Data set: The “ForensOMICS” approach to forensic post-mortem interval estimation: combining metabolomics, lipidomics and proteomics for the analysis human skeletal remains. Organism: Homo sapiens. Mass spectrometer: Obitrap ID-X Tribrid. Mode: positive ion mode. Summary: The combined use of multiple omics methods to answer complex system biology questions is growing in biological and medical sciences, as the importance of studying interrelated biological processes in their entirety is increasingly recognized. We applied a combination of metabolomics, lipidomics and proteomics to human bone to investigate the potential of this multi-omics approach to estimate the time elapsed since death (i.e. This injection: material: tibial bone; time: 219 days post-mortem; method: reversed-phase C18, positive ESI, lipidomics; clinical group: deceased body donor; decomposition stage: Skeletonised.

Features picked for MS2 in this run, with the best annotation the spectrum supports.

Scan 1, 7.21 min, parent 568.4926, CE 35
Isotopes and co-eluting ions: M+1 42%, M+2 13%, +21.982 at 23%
(76.0390, 0.515) = C2H6NO2+ / (81.0696, 0.106) = C6H9+ / (83.0852, 0.088) = C6H11+ / (89.0594, 0.183) / (97.1008, 0.145) = C7H13+ /
(109.1007, 0.076) = C8H13+ / (121.1008, 0.088) = C9H13+ / (133.0855, 0.139) / (135.1164, 0.104) = C10H15+ / (233.2259, 0.148) = C17H29+ /
(251.2367, 0.129) = C17H31O+ / (264.2680, 0.081) = C18H34N+ / (326.2685, 1.000) = C19H36NO3+ / (344.2794, 0.362) = C19H38NO4+
Ion C34H66NO5+, likely [M+H]+ of C34H65NO5; structure open. Likely class: Carboxylic acids and derivatives. Confidence 1.00.
Chance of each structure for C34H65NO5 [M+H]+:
- CC(C)CCCCCCCCCCCC(=O)OC(CCCCCCCCCCCC(C)C)CC(=O)NCC(=O)O (0.48)
- something else (0.52)

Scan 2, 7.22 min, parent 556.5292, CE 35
(85.1009, 0.074) = C6H13+ / (89.0593, 1.000) / (133.0854, 0.738) / (177.1116, 0.333) / (264.2679, 0.119) = C18H34N+ /
(282.2784, 0.178) = C18H36NO+ / (300.2891, 0.097) = C18H38NO2+ / (318.2998, 0.061) = C18H40NO3+ / (327.2005, 0.083) / (371.2276, 0.935) /
(520.5082, 0.092) = C34H66NO2+ loss of 2 H2O / (538.5184, 0.600) = C34H68NO3+ loss of H2O / (539.4144, 0.270) / (556.5272, 0.132) = C34H70NO4+ (precursor)
Ion C34H70NO4+, likely [M+H]+ of C34H69NO4; structure open. Confidence 0.93.

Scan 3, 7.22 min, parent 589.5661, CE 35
(116.8767, 0.062) / (185.0298, 0.059) / (250.1949, 0.062) / (308.2944, 0.283) = C20H38NO+ / (310.3102, 0.190) = C20H40NO+ /
(325.3211, 0.230) = C20H41N2O+ / (327.3359, 0.171) = C20H43N2O+ / (334.3104, 0.225) = C22H40NO+ / (336.3247, 0.217) = C22H42NO+ / (351.3364, 0.176) = C22H43N2O+ /
(353.3520, 0.164) = C22H45N2O+ / (513.5941, 0.061) / (566.4539, 0.064) / (589.5653, 1.000) = C38H73N2O2+ (precursor)
The ion is C38H73N2O2+. Likely class: Fatty Acyls. Confidence 0.95.

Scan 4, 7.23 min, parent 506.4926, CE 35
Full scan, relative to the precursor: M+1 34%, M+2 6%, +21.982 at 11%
(71.0852, 0.027) / (73.0280, 0.028) / (82.0648, 0.051) = C5H8N+ / (89.0593, 0.093) / (133.0854, 0.057) /
(177.1115, 0.034) / (236.2367, 0.028) / (238.2525, 0.099) = C16H32N+ / (250.2524, 1.000) = C17H32N+ / (264.2680, 0.185) = C18H34N+ /
(268.2631, 0.128) = C17H34NO+ / (476.4818, 0.030) / (488.4831, 0.030) / (506.4924, 0.178) = C33H64NO2+ (precursor)
The ion is C33H64NO2+. Likely class: Sphingolipids. Confidence 1.00.

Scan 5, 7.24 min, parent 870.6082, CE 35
(91.0245, 0.023) / (99.8891, 0.027) / (109.1009, 0.031) / (202.1427, 0.045) = C10H20NO3+ / (525.9402, 0.048) /
(538.8790, 0.044) / (593.5488, 1.000) = C38H73O4+ / (632.4913, 0.054)
Level 3: PI 35:0 | C44H85O13P | [M+NH4]+. Only the total of carbons and double bonds is known.

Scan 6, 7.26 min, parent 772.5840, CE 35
(86.0961, 0.064) = C5H12N+ / (89.0594, 0.115) / (124.9994, 0.062) = C2H6O4P+ / (133.0856, 0.161) / (165.0908, 0.032) /
(177.1119, 0.036) / (184.0730, 1.000) = C5H15NO4P+ / (221.1375, 0.029) / (311.2582, 0.074) = C19H35O3+ / (339.2895, 0.053) = C21H39O3+ /
(341.3411, 0.048) = C22H45O2+ / (575.5046, 0.073) / (709.6137, 0.073) / (755.5886, 0.089)
Tentative composition C43H83NO8P+.

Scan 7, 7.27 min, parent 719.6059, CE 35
(86.0967, 0.084) = C5H12N+ / (105.0699, 0.024) / (125.0002, 0.046) = C2H6O4P+ / (184.0742, 1.000) = C12H10NO+ / (268.0131, 0.022) /
(489.1826, 0.021) / (549.0645, 0.025) / (630.9131, 0.021)
Lipid: SM 35:0;O2 (C40H83N2O6P, [M+H]+).

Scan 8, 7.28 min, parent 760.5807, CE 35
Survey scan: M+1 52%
(86.0962, 0.055) = C5H12N+ / (89.0593, 0.161) / (133.0854, 0.207) / (165.0911, 0.049) = C10H13O2+ / (177.1119, 0.070) /
(182.9611, 0.053) / (184.0728, 1.000) = C5H15NO4P+ / (197.0802, 0.085) = C10H13O4+ / (271.2070, 0.060) / (423.2613, 0.055) /
(444.8576, 0.061) / (598.2908, 0.061) / (621.1558, 0.073) / (670.6193, 0.065)
[M+H]+ of PC 34:1, C42H82NO8P (rule-based lipid annotation).

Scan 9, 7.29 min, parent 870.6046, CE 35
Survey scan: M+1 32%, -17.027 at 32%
(95.0851, 0.028) / (109.1006, 0.032) / (593.5490, 1.000) = C38H73O4+
Lipid: PI 35:0 (C44H85O13P, [M+NH4]+). Only the total of carbons and double bonds is known.

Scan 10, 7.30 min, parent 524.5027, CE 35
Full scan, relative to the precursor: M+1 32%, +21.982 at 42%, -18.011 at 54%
(82.0648, 0.034) / (89.0594, 0.064) / (95.0850, 0.021) / (133.0856, 0.045) / (177.1117, 0.023) /
(236.2367, 0.053) = C16H30N+ / (238.2524, 0.069) = C16H32N+ / (250.2524, 1.000) = C17H32N+ / (264.2680, 0.184) = C18H34N+ / (268.2629, 0.130) = C17H34NO+ /
(282.2789, 0.027) / (488.4817, 0.062) = C33H62NO+ loss of 2 H2O / (506.4928, 0.255) = C33H64NO2+ loss of H2O
Ion C33H66NO3+, likely [M+H]+ of C33H65NO3; structure open. Likely class: Sphingolipids. Confidence 0.95.

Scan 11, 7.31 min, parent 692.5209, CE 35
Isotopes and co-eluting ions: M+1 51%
(81.0695, 0.069) = C6H9+ / (83.0851, 0.068) = C6H11+ / (89.0594, 0.046) / (95.0851, 0.103) = C7H11+ / (97.1009, 0.055) = C7H13+ /
(109.1013, 0.047) = C8H13+ / (123.1165, 0.045) = C9H15+ / (146.0597, 0.034) / (155.0106, 0.031) / (268.2632, 0.040) /
(551.5022, 1.000) = C35H67O4+ loss of C2H8NO4P / (577.5179, 0.430) / (647.4581, 0.037) / (692.5258, 0.090) = C37H75NO8P+ (precursor)
Lipid: PE 32:0 (C37H74NO8P, [M+H]+).

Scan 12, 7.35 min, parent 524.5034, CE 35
(71.0852, 0.080) = C5H11+ / (87.0437, 0.081) = C4H7O2+ / (89.0593, 0.391) / (133.0855, 0.241) / (177.1118, 0.119) /
(208.2055, 0.101) = C14H26N+ / (236.2367, 0.086) = C16H30N+ / (238.2522, 0.076) = C16H32N+ / (250.2524, 1.000) = C17H32N+ / (264.2679, 0.240) = C18H34N+ /
(268.2632, 0.136) = C17H34NO+ / (283.1746, 0.135) / (488.4820, 0.093) = C33H62NO+ loss of 2 H2O / (506.4927, 0.347) = C33H64NO2+ loss of H2O
Ion C33H66NO3+, likely [M+H]+ of C33H65NO3; structure open. Likely class: Sphingolipids. Confidence 0.98.

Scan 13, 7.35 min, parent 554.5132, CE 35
(73.0281, 0.031) / (85.1008, 0.029) / (89.0593, 0.138) / (133.0855, 0.088) / (177.1116, 0.048) /
(208.2052, 0.029) / (250.2524, 0.054) = C17H32N+ / (252.2680, 0.155) = C17H34N+ / (264.2680, 1.000) = C18H34N+ / (282.2784, 0.099) = C18H36NO+ /
(327.2006, 0.035) / (506.4927, 0.096) = C33H64NO2+ loss of CH4O2 / (518.4924, 0.237) = C34H64NO2+ loss of 2 H2O / (536.5035, 0.187) = C34H66NO3+ loss of H2O
Ion C34H68NO4+, likely [M+H]+ of C34H67NO4; structure open. Confidence 0.94.

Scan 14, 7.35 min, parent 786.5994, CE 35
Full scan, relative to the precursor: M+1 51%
(86.0962, 0.062) = C5H12N+ / (124.9995, 0.066) = C2H6O4P+ / (184.0730, 1.000) = C5H15NO4P+ / (786.5987, 0.212) = C44H85NO8P+ (precursor)
The ion is C44H85NO8P+. Likely class: Glycerophospholipids. Confidence 1.00.

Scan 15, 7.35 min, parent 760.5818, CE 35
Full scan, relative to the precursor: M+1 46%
(86.0961, 0.059) = C5H12N+ / (124.9995, 0.059) = C2H6O4P+ / (133.0856, 0.021) / (184.0730, 1.000) = C5H15NO4P+ / (185.0764, 0.146)
Level 3: PC 34:1 | C42H82NO8P | [M+H]+. Sum composition; the individual chains are not resolved.

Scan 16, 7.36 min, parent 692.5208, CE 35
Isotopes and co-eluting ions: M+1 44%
(81.0695, 0.071) = C6H9+ / (83.0853, 0.042) = C6H11+ / (85.1009, 0.059) = C6H13+ / (95.0852, 0.061) = C7H11+ / (97.1009, 0.052) = C7H13+ /
(109.1009, 0.061) = C8H13+ / (123.1166, 0.041) = C9H15+ / (241.2158, 0.032) / (385.2295, 0.076) / (441.2903, 0.058) /
(551.5021, 1.000) = C35H67O4+ loss of C2H8NO4P / (577.5175, 0.578) / (591.3947, 0.212) / (647.4574, 0.506)
Lipid: PE 32:0 (C37H74NO8P, [M+H]+).

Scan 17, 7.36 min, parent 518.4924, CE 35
(89.0594, 0.063) / (108.0804, 0.038) / (133.0854, 0.026) / (151.0959, 0.030) / (206.1899, 1.000) = C14H24N+ /
(234.2211, 0.066) = C16H28N+ / (500.4829, 0.138) = C34H62NO+ loss of H2O / (518.4916, 0.021) = C34H64NO2+ (precursor)
Ion C34H64NO2+, likely [M+H-H2O]+ of C34H65NO3; structure open. Likely class: Fatty Acyls. Confidence 0.93.

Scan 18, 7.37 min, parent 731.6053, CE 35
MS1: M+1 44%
(86.0967, 0.066) = C5H12N+ / (125.0004, 0.055) = C2H6O4P+ / (184.0743, 1.000) = C12H10NO+ / (731.6122, 0.049) = C41H84N2O6P+ (precursor)
Lipid: SM 36:1;O2 (C41H83N2O6P, [M+H]+). Sum composition; the individual chains are not resolved.

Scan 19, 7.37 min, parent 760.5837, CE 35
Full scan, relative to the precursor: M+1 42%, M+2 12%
(86.0961, 0.069) = C5H12N+ / (124.9995, 0.058) = C2H6O4P+ / (184.0730, 1.000) = C5H15NO4P+ / (185.0764, 0.239) / (186.0774, 0.091)
Fragments are those of a phosphatidylcholine. Mass fits PC 34:1, C42H82NO8P, as [M+H]+. Only the total of carbons and double bonds is known.

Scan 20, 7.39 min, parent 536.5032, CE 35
(71.0853, 0.168) = C5H11+ / (87.0438, 0.137) = C4H7O2+ / (89.0594, 0.721) / (133.0856, 0.443) / (177.1119, 0.165) /
(206.1898, 0.654) = C14H24N+ / (208.2055, 0.239) = C14H26N+ / (252.2678, 0.171) = C17H34N+ / (264.2681, 1.000) = C18H34N+ / (282.2785, 0.112) = C18H36NO+ /
(299.0608, 0.248) / (415.0369, 0.118) / (500.4825, 0.130) = C34H62NO+ loss of 2 H2O / (518.4930, 0.235) = C34H64NO2+ loss of H2O
Ion C34H66NO3+, likely [M+H]+ of C34H65NO3; structure open. Likely class: Sphingolipids. Confidence 0.95.

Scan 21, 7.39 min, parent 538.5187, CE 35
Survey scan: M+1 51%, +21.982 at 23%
(89.0594, 0.186) / (95.0852, 0.106) = C7H11+ / (133.0856, 0.095) / (256.2628, 0.196) = C16H34NO+ / (264.2681, 1.000) = C18H34N+ /
(266.2838, 0.124) = C18H36N+ / (278.2839, 0.096) = C19H36N+ / (282.2785, 0.659) = C18H36NO+ / (284.2940, 0.274) = C18H38NO+ / (300.2892, 0.239) = C18H38NO2+ /
(302.3051, 0.176) = C18H40NO2+ / (502.4959, 0.124) = C34H64NO+ loss of 2 H2O / (520.5077, 0.770) = C34H66NO2+ loss of H2O / (538.5186, 0.580) = C34H68NO3+ (precursor)
Fragments are those of a ceramide. Mass fits Cer 18:1;O2/16:0, C34H67NO3, as [M+H]+.

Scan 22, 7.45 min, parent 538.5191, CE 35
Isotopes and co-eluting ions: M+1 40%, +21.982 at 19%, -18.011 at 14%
(89.0594, 0.295) / (133.0855, 0.157) / (256.2633, 0.159) = C16H34NO+ / (264.2682, 0.487) = C18H34N+ / (266.2835, 0.186) = C18H36N+ /
(278.2838, 0.510) = C19H36N+ / (282.2784, 0.458) = C18H36NO+ / (283.2640, 0.126) / (284.2944, 0.415) = C18H38NO+ / (300.2893, 0.202) = C18H38NO2+ /
(302.3047, 0.148) = C18H40NO2+ / (502.4993, 0.124) / (520.5079, 1.000) = C34H66NO2+ loss of H2O / (538.5185, 0.605) = C34H68NO3+ (precursor)
Lipid: Cer 34:1;O2 (C34H67NO3, [M+H]+). Sum composition; the individual chains are not resolved.

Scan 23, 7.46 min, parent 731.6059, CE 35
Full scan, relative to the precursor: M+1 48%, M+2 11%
(86.0968, 0.085) = C5H12N+ / (125.0004, 0.062) = C2H6O4P+ / (184.0743, 1.000) = C12H10NO+ / (590.5264, 0.037) / (731.6107, 0.036) = C41H84N2O6P+ (precursor)
The ion is C41H84N2O6P+. Confidence 1.00.

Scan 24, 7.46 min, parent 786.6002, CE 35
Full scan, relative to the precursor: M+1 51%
(86.0962, 0.054) = C5H12N+ / (124.9995, 0.052) = C2H6O4P+ / (184.0730, 1.000) = C5H15NO4P+ / (786.5997, 0.199) = C44H85NO8P+ (precursor)
The ion is C44H85NO8P+. Likely class: Glycerophospholipids. Confidence 1.00.

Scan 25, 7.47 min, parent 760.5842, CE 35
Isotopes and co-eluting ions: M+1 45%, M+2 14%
(86.0962, 0.061) = C5H12N+ / (124.9996, 0.063) = C2H6O4P+ / (184.0731, 1.000) = C5H15NO4P+ / (760.5848, 0.207) = C42H83NO8P+ (precursor)
Ion C42H83NO8P+, likely [M+H]+ of C42H82NO8P; structure open. Likely class: Glycerophospholipids. Confidence 0.94.

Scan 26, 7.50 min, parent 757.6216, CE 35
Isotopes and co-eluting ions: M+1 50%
(86.0961, 0.053) = C5H12N+ / (124.9993, 0.045) = C2H6O4P+ / (184.0729, 1.000) = C5H15NO4P+ / (739.6039, 0.024) / (757.6204, 0.056) = C43H86N2O6P+ (precursor)
Level 3: SM 38:2;O2 | C43H85N2O6P | [M+H]+. Sum composition; the individual chains are not resolved.

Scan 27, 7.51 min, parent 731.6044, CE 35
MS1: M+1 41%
(86.0968, 0.071) = C5H12N+ / (125.0003, 0.054) = C2H6O4P+ / (184.0743, 1.000) = C12H10NO+ / (590.5259, 0.054) = C34H73NO4P+ loss of C7H11NO2 / (731.6107, 0.038) = C41H84N2O6P+ (precursor)
The ion is C41H84N2O6P+. Likely class: Sphingolipids. Confidence 1.00.

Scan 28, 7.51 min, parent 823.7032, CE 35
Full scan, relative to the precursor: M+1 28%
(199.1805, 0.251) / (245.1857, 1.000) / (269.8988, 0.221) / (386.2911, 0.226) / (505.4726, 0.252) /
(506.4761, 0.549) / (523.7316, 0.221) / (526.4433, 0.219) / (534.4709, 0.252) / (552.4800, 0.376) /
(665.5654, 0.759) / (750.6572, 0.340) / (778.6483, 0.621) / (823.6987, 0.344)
No confident match or formula.

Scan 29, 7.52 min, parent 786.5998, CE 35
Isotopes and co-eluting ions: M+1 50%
(86.0962, 0.063) = C5H12N+ / (124.9995, 0.070) = C2H6O4P+ / (184.0730, 1.000) = C5H15NO4P+ / (786.5994, 0.230) = C44H85NO8P+ (precursor)
The ion is C44H85NO8P+. Likely class: Glycerophospholipids. Confidence 1.00.

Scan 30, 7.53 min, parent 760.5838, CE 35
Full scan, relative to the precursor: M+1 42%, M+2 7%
(86.0961, 0.055) = C5H12N+ / (89.0593, 0.038) / (124.9995, 0.057) = C2H6O4P+ / (133.0858, 0.028) / (177.1117, 0.020) /
(184.0730, 1.000) = C5H15NO4P+ / (185.0764, 0.091)
Level 3: PC 34:1 | C42H82NO8P | [M+H]+. Sum composition; the individual chains are not resolved.
